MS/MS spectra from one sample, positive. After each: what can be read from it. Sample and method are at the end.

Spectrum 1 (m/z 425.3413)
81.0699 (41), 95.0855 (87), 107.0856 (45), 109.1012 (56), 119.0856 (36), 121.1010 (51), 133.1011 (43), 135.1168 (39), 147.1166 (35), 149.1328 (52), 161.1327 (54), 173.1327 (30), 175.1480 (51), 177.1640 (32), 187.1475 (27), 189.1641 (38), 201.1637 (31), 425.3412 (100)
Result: Level 3: related to the [M+H-H2O]+ ion of 24-oxocholesterol (LMST01010133), CC(C)C(=O)CCC(C)C1CCC2C3CC=C4CC(O)CCC4(C)C3CCC12C, with +C2H2O (+42.0106 Da). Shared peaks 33, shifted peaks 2. That gives C29H45O2+. Most simply an acetyl group added, position undetermined. The formula is firmer than the structure. Observed at 6.4 min.

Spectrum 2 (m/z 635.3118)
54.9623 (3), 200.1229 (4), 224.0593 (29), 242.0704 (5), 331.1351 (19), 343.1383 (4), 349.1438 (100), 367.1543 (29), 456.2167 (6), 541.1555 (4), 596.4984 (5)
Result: Not annotated. Observed at 5.2 min.

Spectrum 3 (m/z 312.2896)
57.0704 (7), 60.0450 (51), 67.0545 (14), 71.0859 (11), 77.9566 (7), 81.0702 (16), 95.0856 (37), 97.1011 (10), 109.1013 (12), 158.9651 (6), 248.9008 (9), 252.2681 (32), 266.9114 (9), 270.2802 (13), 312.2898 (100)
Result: Composition C19H38NO2+; not identified further. Observed at 6.6 min.

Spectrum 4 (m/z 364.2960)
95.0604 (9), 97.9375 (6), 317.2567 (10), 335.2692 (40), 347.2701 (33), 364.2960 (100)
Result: Composition C21H38N3O2+; not identified further. Observed at 3.9 min.

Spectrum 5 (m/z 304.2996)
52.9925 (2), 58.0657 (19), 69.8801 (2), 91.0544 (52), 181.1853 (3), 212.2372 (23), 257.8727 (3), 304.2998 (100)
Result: Composition C21H38N+; not identified further. Class: Benzene and substituted derivatives. Observed at 6.3 min.

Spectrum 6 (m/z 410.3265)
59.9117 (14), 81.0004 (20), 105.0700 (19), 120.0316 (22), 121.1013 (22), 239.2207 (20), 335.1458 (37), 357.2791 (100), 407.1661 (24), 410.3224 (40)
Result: Composition C24H44NO4+; not identified further. Class: Steroids and steroid derivatives. Observed at 5.7 min.
Chance of each structure for C24H40O4 [M+NH4]+: Hyodeoxycholic acid, CC(CCC(=O)O)C1CCC2C3CC(O)C4CC(O)CCC4(C)C3CCC12C, p=0.29 | CCCC1(C)C(CC=O)CC(O)C2C3CCC(CCCC(=O)O)C3(C)CCC21, p=0.05 | CC1C(O)C2C3CCC(CCCC(=O)O)C3(C)CCC2C2(C)CCC(O)CC12, p=0.04 | Isodeoxycholic acid, CC(CCC(=O)O)C1CCC2C3C(O)CC4CCCCC4(C)C3CC(O)C12C, p=0.04 | Deoxycholic acid, CC(CCC(=O)O)C1CCC2C3CCC4CC(O)CCC4(C)C3CC(O)C12C, p=0.03 | not listed, p=0.55

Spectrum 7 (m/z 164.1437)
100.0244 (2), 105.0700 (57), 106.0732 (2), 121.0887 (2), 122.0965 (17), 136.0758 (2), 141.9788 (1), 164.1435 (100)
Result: Ion C11H18N+, likely [M+H]+ of C11H17N; structure open. Observed at 3.1 min.
Chance of each structure for C11H17N [M+H]+: N-(2-phenylethyl)propan-2-amine, CC(C)NCCc1ccccc1, p=0.21 | not listed, p=0.79

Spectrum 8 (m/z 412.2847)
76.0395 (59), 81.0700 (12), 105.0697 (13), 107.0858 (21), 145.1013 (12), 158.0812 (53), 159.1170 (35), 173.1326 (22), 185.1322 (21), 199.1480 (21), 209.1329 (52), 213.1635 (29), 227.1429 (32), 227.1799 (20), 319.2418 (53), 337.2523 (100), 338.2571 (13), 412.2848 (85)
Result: Composition C26H38NO3+; not identified further. Class: Steroids and steroid derivatives. Observed at 4.5 min.

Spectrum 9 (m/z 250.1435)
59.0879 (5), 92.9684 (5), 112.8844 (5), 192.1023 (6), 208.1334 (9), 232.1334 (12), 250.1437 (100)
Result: Composition C14H20NO3+; not identified further. Observed at 3.5 min.

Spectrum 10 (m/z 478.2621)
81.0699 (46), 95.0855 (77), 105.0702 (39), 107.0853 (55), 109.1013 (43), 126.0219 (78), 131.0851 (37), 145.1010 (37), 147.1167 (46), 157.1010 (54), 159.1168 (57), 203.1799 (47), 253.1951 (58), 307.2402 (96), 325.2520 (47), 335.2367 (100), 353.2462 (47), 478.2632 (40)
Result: Composition C26H40NO5S+; not identified further. Class: Steroids and steroid derivatives. Observed at 3.8 min.

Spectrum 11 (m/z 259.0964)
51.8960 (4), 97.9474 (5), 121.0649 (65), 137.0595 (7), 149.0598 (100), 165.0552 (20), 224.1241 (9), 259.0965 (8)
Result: Composition C15H15O4+; not identified further. Class: Stilbenes. Observed at 4.4 min.

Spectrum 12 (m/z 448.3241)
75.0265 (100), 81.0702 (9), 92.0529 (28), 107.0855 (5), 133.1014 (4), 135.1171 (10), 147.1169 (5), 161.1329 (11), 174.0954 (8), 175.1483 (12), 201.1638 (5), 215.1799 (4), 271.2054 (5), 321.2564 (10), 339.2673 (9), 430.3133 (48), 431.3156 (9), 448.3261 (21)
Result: Ion formula probably C27H46NO2S+. Observed at 5.3 min.

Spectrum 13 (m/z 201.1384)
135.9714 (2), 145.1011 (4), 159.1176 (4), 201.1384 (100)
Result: Ion C13H17N2+, likely [M+H]+ of C13H16N2; structure open. Observed at 6.8 min.

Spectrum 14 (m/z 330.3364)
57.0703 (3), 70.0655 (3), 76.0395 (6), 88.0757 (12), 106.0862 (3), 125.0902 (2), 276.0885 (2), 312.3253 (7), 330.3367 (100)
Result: Composition C20H44NO2+; not identified further. Observed at 6.5 min.

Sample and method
Species: Rattus
MS platform: Q Exactive
Study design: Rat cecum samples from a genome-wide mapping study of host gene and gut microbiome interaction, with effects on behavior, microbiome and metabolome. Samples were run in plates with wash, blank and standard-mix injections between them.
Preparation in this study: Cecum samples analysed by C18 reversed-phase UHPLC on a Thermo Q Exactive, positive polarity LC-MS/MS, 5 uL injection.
Material: cecum
Method: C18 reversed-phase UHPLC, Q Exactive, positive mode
Dataset: SEED - Rat Cecum
Repository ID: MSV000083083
